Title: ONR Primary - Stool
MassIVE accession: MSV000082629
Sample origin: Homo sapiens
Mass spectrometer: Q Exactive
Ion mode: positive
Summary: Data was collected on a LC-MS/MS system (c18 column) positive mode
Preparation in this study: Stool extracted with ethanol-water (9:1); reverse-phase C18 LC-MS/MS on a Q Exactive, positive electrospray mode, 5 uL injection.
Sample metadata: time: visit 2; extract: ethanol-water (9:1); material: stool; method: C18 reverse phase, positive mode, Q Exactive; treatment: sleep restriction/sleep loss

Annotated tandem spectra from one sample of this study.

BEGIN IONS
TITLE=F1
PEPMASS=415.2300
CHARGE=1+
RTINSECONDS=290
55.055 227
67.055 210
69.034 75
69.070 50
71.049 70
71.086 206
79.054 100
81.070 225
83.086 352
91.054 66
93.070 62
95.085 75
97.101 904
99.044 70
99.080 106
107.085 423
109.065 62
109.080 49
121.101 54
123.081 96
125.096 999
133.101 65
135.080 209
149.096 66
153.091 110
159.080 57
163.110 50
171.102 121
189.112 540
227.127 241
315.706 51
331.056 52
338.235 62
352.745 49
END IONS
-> Ion formula C21H35O8+; adduct and structure open.

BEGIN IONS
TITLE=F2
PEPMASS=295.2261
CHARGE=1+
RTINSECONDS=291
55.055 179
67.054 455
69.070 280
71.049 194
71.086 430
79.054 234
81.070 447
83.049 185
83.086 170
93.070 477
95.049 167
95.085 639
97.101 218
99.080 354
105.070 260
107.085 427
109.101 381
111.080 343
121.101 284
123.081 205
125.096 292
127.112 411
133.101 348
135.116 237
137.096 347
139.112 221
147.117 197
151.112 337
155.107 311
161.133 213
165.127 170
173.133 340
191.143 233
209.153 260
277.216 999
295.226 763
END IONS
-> Peaks explained: 277.216 C18H29O2+, 95.085 C7H11+, 93.070 C7H9+. Ion formula C18H31O3+; adduct and structure open.

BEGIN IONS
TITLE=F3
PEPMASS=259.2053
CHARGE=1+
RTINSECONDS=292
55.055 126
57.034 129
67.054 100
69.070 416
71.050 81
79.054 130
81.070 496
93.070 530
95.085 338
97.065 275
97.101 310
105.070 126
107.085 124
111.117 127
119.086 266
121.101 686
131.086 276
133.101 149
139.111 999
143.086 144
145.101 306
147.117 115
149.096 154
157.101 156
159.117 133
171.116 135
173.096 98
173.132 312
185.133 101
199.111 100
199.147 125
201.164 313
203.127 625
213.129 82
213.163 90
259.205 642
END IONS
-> Ion formula C18H27O+; adduct and structure open.

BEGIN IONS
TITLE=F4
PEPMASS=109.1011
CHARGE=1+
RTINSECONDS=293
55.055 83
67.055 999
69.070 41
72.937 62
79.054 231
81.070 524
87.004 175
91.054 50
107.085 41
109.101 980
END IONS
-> Main product ions: 81.070 C6H9+, 79.054 C6H7+, 67.055 C5H7+. Ion formula C8H13+; adduct and structure open.

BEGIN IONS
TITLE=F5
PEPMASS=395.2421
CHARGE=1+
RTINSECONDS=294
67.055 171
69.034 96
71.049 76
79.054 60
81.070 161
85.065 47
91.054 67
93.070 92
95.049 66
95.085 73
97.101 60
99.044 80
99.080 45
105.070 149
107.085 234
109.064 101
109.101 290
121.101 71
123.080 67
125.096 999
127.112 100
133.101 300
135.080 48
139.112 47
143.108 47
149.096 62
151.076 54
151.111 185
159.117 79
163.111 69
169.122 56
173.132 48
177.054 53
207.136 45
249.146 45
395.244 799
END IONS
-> Ion formula C22H35O6+; adduct and structure open. Another ion of the same compound would help confirm this.

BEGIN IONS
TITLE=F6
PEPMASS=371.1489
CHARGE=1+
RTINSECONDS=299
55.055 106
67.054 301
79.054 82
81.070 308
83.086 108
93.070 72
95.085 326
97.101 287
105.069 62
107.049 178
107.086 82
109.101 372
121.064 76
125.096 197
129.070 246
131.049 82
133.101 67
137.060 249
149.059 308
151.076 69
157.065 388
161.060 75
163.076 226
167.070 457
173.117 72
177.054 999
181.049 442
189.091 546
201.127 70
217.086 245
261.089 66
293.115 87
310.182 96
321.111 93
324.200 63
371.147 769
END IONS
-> Ion formula C21H23O6+; adduct and structure open.

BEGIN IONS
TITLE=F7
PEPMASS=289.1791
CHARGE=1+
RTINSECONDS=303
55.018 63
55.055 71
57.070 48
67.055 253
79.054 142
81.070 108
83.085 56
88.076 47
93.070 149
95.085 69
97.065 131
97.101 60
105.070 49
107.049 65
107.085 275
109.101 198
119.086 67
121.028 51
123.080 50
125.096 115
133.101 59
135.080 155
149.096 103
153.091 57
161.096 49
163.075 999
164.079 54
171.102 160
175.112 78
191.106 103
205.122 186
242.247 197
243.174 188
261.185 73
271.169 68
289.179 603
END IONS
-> Ion formula C18H25O3+; adduct and structure open.

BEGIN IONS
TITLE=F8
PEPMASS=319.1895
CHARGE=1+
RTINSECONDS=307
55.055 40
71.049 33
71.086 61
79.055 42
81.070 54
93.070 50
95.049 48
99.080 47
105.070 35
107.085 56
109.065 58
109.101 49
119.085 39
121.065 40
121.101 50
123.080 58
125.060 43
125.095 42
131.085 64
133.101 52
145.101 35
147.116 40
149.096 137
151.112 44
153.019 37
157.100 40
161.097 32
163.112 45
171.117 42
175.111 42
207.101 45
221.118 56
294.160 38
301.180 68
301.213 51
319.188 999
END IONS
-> Assigned ions: 301.180 C19H25O3+, 149.096 C10H13O+, 131.085 C10H11+, 123.080 C8H11O+, 109.065 C7H9O+, 71.086 C5H11+. Ion formula probably C19H27O4+.
